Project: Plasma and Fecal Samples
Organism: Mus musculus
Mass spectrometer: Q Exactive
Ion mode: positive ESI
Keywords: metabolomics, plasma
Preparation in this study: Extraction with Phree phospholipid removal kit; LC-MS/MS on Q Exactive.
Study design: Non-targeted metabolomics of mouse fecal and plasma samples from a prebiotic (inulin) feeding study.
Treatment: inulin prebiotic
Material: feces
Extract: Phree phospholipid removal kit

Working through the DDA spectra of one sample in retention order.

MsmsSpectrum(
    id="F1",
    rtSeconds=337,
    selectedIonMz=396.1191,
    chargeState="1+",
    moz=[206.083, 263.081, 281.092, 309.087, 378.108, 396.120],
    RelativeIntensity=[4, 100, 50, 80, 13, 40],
    assignment=["", "C16H11N2O2+ loss of C4H7NO4", "C16H13N2O3+ loss of C4H5NO3", "C17H13N2O4+ loss of C3H5NO2", "C20H16N3O5+ loss of H2O", "precursor"]
)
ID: Ion C20H18N3O6+, likely [M+H]+ of C20H17N3O6; structure open.
Candidates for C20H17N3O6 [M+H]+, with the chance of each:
- O=C(NC(CO)C(=O)O)c1cc2c([nH]c3ccccc32)c(-c2ccc(CO)o2)n1 (in silico) (20%)
- other (80%)

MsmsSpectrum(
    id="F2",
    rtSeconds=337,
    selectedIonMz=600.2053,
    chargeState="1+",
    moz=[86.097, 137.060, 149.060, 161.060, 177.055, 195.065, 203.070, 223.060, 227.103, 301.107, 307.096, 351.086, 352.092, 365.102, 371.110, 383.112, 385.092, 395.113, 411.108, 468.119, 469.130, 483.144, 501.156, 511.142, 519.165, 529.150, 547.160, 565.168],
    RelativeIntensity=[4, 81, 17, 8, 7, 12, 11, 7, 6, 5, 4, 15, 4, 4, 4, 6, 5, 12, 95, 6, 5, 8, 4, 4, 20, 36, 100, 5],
    assignment=["", "C8H9O2+", "C9H9O2+", "C10H9O2+", "C10H9O3+", "C10H11O4+", "C12H11O3+", "C11H11O5+", "", "C17H17O5+", "C19H15O4+", "C20H15O6+", "", "", "", "C21H19O7+", "C20H17O8+", "C22H19O7+", "C22H19O8+ loss of C8H15NO4", "", "C28H21O7+ loss of C2H13NO5", "C29H23O7+ loss of CH11NO5", "", "", "C29H27O9+ loss of CH7NO3", "C30H25O9+ loss of H9NO3", "C30H27O10+ loss of 2 H2O + NH3", ""]
)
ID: Ion C30H34NO12+, likely [M+NH4]+ of C30H30O12; structure open.

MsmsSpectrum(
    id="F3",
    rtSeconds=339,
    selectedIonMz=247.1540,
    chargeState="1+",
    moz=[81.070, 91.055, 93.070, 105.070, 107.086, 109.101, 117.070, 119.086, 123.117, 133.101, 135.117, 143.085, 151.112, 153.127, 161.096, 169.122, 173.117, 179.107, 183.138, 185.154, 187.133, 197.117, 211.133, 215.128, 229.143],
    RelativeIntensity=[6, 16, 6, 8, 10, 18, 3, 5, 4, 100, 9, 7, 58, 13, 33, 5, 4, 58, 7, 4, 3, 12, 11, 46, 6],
    assignment=["C6H9+ loss of C6H14O5", "C7H7+ loss of C5H16O5", "C7H9+ loss of C5H14O5", "C8H9+ loss of C4H14O5", "C8H11+ loss of C4H12O5", "C8H13+ loss of C4H10O5", "", "C9H11+ loss of C3H12O5", "C9H15+ loss of C3H8O5", "C10H13+ loss of C2H10O5", "C10H15+ loss of C2H8O5", "C11H11+ loss of CH12O5", "C10H15O+ loss of C2H8O4", "C10H17O+ loss of C2H6O4", "C11H13O+ loss of CH10O4", "C10H17O2+ loss of C2H6O3", "C9H17O3+ loss of C3H6O2", "C11H15O2+ loss of CH8O3", "C11H19O2+ loss of CH2O2 + H2O", "", "", "C11H17O3+ loss of CH6O2", "C12H19O3+ loss of 2 H2O", "C11H19O4+ loss of CH4O", "C12H21O4+ loss of H2O"]
)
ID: Ion C12H23O5+, likely [M+H]+ of C12H22O5; structure open.
Candidates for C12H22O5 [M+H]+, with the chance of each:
- COC(=O)CC(O)CCCCCCCC(=O)O (in silico) (6%)
- 3-hydroxydodecanedioic acid, O=C(O)CCCCCCCCC(O)CC(=O)O (5%)
- other (89%)

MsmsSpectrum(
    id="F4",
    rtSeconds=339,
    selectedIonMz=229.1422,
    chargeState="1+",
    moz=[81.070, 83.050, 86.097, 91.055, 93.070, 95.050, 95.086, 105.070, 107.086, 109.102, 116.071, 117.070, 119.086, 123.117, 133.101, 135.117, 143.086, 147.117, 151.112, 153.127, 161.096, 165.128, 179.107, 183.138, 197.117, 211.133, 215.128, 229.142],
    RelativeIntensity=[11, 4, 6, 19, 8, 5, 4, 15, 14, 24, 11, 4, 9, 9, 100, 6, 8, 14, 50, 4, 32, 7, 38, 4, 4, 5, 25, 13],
    assignment=["C6H9+ loss of C6H12O4", "C5H7O+ loss of C7H14O3", "", "C7H7+ loss of C5H14O4", "C7H9+ loss of C5H12O4", "C6H7O+ loss of C6H14O3", "", "C8H9+ loss of C4H12O4", "C8H11+ loss of C4H10O4", "C8H13+ loss of C4H8O4", "", "", "C9H11+ loss of C3H10O4", "C9H15+ loss of C3H6O4", "C10H13+ loss of C2H8O4", "C10H15+ loss of C2H6O4", "C11H11+ loss of CH10O4", "C11H15+ loss of CH6O4", "C10H15O+ loss of C2H6O3", "C10H17O+ loss of C2H4O3", "C11H13O+ loss of CH8O3", "C11H17O+ loss of CH2O2 + H2O", "C11H15O2+ loss of CH6O2", "", "C11H17O3+ loss of CH4O", "C12H19O3+ loss of H2O", "C11H19O4+ loss of CH2", "precursor"]
)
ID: Ion C12H21O4+, likely [M+H]+ of C12H20O4; structure open.

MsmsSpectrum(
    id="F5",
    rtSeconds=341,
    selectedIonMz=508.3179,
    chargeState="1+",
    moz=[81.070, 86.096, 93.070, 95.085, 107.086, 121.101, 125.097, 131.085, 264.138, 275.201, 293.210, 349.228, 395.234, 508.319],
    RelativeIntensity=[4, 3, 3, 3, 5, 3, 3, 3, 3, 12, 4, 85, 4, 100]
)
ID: Unknown.

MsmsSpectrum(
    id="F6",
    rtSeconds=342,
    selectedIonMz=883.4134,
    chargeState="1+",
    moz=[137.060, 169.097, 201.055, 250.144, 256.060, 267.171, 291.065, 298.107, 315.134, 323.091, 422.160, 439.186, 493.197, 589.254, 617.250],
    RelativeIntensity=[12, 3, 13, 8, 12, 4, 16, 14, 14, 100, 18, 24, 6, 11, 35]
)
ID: Not annotated.

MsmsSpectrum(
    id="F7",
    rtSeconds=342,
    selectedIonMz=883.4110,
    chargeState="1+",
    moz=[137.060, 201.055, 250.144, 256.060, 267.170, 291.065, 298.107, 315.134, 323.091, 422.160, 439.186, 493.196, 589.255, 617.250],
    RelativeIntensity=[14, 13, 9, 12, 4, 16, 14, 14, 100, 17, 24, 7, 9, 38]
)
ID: Unknown.

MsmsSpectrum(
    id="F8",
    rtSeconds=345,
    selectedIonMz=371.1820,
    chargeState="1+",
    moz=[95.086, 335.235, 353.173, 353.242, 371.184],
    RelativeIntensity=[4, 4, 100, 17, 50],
    assignment=["", "", "C20H26NaO4+ loss of H2O", "", "precursor"]
)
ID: Ion C20H28NaO5+, likely [M+Na]+ of C20H28O5; structure open.

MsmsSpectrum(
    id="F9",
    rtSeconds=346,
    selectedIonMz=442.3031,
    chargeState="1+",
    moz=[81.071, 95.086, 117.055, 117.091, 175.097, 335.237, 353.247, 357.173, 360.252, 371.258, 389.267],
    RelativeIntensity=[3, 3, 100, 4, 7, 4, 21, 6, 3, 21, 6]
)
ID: Unknown.

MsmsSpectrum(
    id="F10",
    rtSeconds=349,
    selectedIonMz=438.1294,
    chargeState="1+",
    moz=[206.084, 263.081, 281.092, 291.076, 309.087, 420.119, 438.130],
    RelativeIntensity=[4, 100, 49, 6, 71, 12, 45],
    assignment=["", "C16H11N2O2+ loss of C6H9NO5", "C16H13N2O3+ loss of C6H7NO4", "C17H11N2O3+ loss of C5H9NO4", "C17H13N2O4+ loss of C5H7NO3", "C22H18N3O6+ loss of H2O", "precursor"]
)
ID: Ion C22H20N3O7+, likely [M+H]+ of C22H19N3O7; structure open.
Candidates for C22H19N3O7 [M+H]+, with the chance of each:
- O=C(O)CCC(NC(=O)c1cc2c([nH]c3ccccc32)c(-c2ccc(CO)o2)n1)C(=O)O (in silico) (21%)
- other (79%)

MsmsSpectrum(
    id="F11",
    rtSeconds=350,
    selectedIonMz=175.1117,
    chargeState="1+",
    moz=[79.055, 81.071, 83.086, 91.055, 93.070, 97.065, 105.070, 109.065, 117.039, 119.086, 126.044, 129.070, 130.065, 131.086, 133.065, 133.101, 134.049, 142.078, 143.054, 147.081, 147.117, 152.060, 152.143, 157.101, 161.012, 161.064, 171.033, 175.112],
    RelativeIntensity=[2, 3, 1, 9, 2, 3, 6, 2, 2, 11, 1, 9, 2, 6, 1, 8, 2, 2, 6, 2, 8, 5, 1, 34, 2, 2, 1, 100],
    assignment=["C6H7+ loss of C6H8O", "C6H9+ loss of C6H6O", "C6H11+ loss of C6H4O", "C7H7+ loss of C5H8O", "C7H9+ loss of C5H6O", "C6H9O+ loss of C6H6", "C8H9+ loss of C4H6O", "C7H9O+ loss of C5H6", "", "C9H11+ loss of C3H4O", "", "C10H9+ loss of C2H6O", "", "C10H11+ loss of C2H4O", "", "C10H13+ loss of C2H2O", "", "", "", "C10H11O+ loss of C2H4", "C11H15+ loss of CO", "", "", "C12H13+ loss of H2O", "", "", "", "precursor"]
)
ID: Composition C12H15O+; not identified further. Possibly formed in the source.

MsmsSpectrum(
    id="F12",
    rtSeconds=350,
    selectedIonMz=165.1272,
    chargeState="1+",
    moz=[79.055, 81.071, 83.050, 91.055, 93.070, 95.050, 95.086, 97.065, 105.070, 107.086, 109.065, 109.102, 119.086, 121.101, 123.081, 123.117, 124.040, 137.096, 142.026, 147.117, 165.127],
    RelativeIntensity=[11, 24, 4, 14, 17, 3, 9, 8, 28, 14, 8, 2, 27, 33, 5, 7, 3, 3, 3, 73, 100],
    assignment=["C6H7+ loss of C5H10O", "C6H9+ loss of C5H8O", "C5H7O+ loss of C6H10", "C7H7+ loss of C4H10O", "C7H9+ loss of C4H8O", "", "C7H11+ loss of C4H6O", "C6H9O+ loss of C5H8", "C8H9+ loss of C3H8O", "C8H11+ loss of C3H6O", "C7H9O+ loss of C4H8", "", "C9H11+ loss of C2H6O", "C9H13+ loss of C2H4O", "C8H11O+ loss of C3H6", "C9H15+ loss of C2H2O", "", "C9H13O+ loss of C2H4", "", "C11H15+ loss of H2O", "precursor"]
)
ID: Composition C11H17O+; not identified further. Class: Organooxygen compounds. Possibly formed in the source.

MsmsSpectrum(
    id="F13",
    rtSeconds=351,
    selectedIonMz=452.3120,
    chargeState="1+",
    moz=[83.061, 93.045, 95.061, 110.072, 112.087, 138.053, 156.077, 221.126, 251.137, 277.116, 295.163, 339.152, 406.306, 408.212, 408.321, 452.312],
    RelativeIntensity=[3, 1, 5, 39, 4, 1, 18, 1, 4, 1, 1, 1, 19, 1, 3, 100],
    assignment=["C4H7N2+", "C5H5N2+", "C5H7N2+", "C5H8N3+", "", "", "C6H10N3O2+", "", "", "", "", "", "C23H40N3O3+ loss of CH2O2", "", "", "precursor"]
)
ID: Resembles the [M+H]+ spectrum of FA 14:1 amide of histidine (m/z 364.2595); the precursor differs by +C4H8O2. 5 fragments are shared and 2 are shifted. Likely C24H41N3O5, observed as [M+H]+. Treat the relationship as a lead only.

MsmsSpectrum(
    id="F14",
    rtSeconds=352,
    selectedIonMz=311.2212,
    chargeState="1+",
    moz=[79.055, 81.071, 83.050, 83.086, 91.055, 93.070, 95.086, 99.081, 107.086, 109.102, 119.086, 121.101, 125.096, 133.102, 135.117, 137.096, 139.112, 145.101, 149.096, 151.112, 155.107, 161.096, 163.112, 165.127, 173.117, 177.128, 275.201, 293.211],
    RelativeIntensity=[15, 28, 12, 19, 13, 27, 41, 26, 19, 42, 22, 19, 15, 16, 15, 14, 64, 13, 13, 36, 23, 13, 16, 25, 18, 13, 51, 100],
    assignment=["C6H7+", "C6H9+", "C5H7O+", "C6H11+", "C7H7+", "C7H9+", "C7H11+", "C6H11O+", "C8H11+", "C8H13+", "C9H11+ loss of C9H20O4", "C9H13+ loss of C9H18O4", "C8H13O+ loss of C10H18O3", "C10H13+ loss of C8H18O4", "C10H15+ loss of C8H16O4", "C9H13O+ loss of C9H18O3", "C9H15O+ loss of C9H16O3", "C11H13+ loss of C7H18O4", "C10H13O+ loss of C8H18O3", "C10H15O+ loss of C8H16O3", "C9H15O2+ loss of C9H16O2", "C11H13O+ loss of C7H18O3", "C11H15O+ loss of C7H16O3", "C11H17O+ loss of C7H14O3", "C9H17O3+ loss of C9H14O", "C12H17O+ loss of C6H14O3", "C18H27O2+ loss of 2 H2O", "C18H29O3+ loss of H2O"]
)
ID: Composition C18H31O4+; not identified further. Class: Fatty Acyls.

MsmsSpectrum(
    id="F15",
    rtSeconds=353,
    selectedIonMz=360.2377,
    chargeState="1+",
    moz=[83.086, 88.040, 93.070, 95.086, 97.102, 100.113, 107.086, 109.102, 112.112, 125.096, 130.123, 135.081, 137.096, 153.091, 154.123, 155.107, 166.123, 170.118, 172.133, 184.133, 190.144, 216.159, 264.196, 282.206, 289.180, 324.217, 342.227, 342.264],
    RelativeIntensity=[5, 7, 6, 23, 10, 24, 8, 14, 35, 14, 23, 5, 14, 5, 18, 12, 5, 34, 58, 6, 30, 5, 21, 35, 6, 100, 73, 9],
    assignment=["C6H11+", "C3H6NO2+", "C7H9+", "C7H11+", "C7H13+", "C6H14N+", "C8H11+", "C8H13+", "C7H14N+", "C8H13O+", "C7H16NO+", "C9H11O+", "C9H13O+", "C9H13O2+", "C9H16NO+", "C9H15O2+", "C10H16NO+ loss of C8H18O5", "C9H16NO2+ loss of C9H18O4", "C9H18NO2+ loss of C9H16O4", "C10H18NO2+ loss of C8H16O4", "C9H20NO3+ loss of C9H14O3", "C11H22NO3+ loss of C7H12O3", "C16H26NO2+ loss of C2H8O4", "C16H28NO3+ loss of C2H6O3", "C18H25O3+ loss of H9NO3", "C18H30NO4+ loss of 2 H2O", "C18H32NO5+ loss of H2O", ""]
)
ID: Ion C18H34NO6+, likely [M+H]+ of C18H33NO6; structure open.

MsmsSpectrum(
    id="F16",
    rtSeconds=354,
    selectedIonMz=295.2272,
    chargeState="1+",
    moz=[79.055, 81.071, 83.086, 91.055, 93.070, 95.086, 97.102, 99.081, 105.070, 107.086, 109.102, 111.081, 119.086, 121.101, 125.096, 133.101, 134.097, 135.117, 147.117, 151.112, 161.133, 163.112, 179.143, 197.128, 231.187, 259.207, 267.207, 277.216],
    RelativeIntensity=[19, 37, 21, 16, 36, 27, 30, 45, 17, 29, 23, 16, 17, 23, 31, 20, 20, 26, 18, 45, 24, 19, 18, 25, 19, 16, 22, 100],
    assignment=["C6H7+", "C6H9+", "C6H11+", "C7H7+", "C7H9+", "C7H11+", "C7H13+ loss of C11H18O3", "C6H11O+ loss of C12H20O2", "C8H9+ loss of C10H22O3", "C8H11+ loss of C10H20O3", "C8H13+ loss of C10H18O3", "C7H11O+ loss of C11H20O2", "C9H11+ loss of C9H20O3", "C9H13+ loss of C9H18O3", "C8H13O+ loss of C10H18O2", "C10H13+ loss of C8H18O3", "", "C10H15+ loss of C8H16O3", "C11H15+ loss of C7H16O3", "C10H15O+ loss of C8H16O2", "C12H17+ loss of C6H14O3", "C11H15O+ loss of C7H16O2", "C12H19O+ loss of C6H12O2", "", "", "C18H27O+ loss of 2 H2O", "", "C18H29O2+ loss of H2O"]
)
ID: Composition C18H31O3+; not identified further.

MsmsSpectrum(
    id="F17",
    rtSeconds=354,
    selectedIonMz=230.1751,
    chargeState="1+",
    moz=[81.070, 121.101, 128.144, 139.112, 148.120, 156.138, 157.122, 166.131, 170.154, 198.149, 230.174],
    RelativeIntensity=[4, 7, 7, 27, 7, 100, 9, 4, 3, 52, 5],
    assignment=["C6H9+ loss of C6H15NO3", "C9H13+ loss of C3H11NO3", "C8H18N+ loss of C4H6O3", "C9H15O+ loss of C3H9NO2", "", "C9H18NO+ loss of C3H6O2", "C9H17O2+ loss of C3H7NO", "", "", "C11H20NO2+ loss of CH4O", "precursor"]
)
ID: Ion C12H24NO3+, likely [M+H]+ of C12H23NO3; structure open.
Candidates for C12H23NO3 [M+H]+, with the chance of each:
- methyl 9-acetamidononanoate, COC(=O)CCCCCCCCNC(C)=O (13%)
- 9-(propanoylamino)nonanoic acid, CCC(=O)NCCCCCCCCC(=O)O (11%)
- other (76%)

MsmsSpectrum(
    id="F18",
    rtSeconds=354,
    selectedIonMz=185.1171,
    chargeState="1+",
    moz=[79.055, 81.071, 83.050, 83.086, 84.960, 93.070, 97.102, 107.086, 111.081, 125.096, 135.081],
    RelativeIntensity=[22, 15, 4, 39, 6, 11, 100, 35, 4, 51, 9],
    assignment=["C6H7+ loss of C4H10O3", "C6H9+ loss of C4H8O3", "C5H7O+ loss of C5H10O2", "C6H11+ loss of C4H6O3", "", "C7H9+ loss of C3H8O3", "C7H13+ loss of C3H4O3", "C8H11+ loss of C2H6O3", "", "C8H13O+ loss of C2H4O2", "C9H11O+ loss of CH6O2"]
)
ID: Composition C10H17O3+; not identified further.

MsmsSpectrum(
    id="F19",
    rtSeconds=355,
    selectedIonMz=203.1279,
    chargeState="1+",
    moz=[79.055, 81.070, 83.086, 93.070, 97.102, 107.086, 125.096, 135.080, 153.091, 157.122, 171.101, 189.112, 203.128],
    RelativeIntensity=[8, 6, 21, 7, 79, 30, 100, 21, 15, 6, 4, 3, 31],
    assignment=["C6H7+ loss of C4H12O4", "C6H9+ loss of C4H10O4", "C6H11+ loss of C4H8O4", "C7H9+ loss of C3H10O4", "C7H13+ loss of C3H6O4", "C8H11+ loss of C2H8O4", "C8H13O+ loss of C2H6O3", "C9H11O+ loss of CH8O3", "C9H13O2+ loss of CH6O2", "C9H17O2+ loss of CH2O2", "C9H15O3+ loss of CH4O", "C9H17O4+ loss of CH2", "precursor"]
)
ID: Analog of Azelaic acid (O=C(O)CCCCCCCC(=O)O); mass difference +14.0157, +CH2. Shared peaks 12, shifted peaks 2. That gives C10H18O4 ([M+H]+). Reads as one more CH2 (methylated form or homolog). The scaffold is a hypothesis.

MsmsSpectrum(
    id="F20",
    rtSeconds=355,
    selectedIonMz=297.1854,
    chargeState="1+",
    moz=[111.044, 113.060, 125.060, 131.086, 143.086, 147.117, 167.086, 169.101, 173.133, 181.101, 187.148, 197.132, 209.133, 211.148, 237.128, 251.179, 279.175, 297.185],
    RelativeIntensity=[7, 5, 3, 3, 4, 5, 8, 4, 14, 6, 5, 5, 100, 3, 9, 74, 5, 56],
    assignment=["C6H7O2+ loss of C14H18", "C6H9O2+ loss of C14H16", "", "", "C11H11+ loss of C9H14O2", "C11H15+ loss of C9H10O2", "C13H11+ loss of C7H14O2", "", "C13H17+ loss of C7H8O2", "C14H13+ loss of C6H12O2", "C14H19+ loss of C6H6O2", "C15H17+ loss of C5H8O2", "C16H17+ loss of C4H8O2", "", "C17H17O+ loss of C3H8O", "C19H23+ loss of CH2O2", "C20H23O+ loss of H2O", "precursor"]
)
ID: Ion C20H25O2+, likely [M+H]+ of C20H24O2; structure open.
Candidates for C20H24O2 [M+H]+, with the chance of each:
- CC(C)c1ccc2c(c1)CCC1C3=C(CCC21C)C(=O)OC3 (44%)
- other (56%)
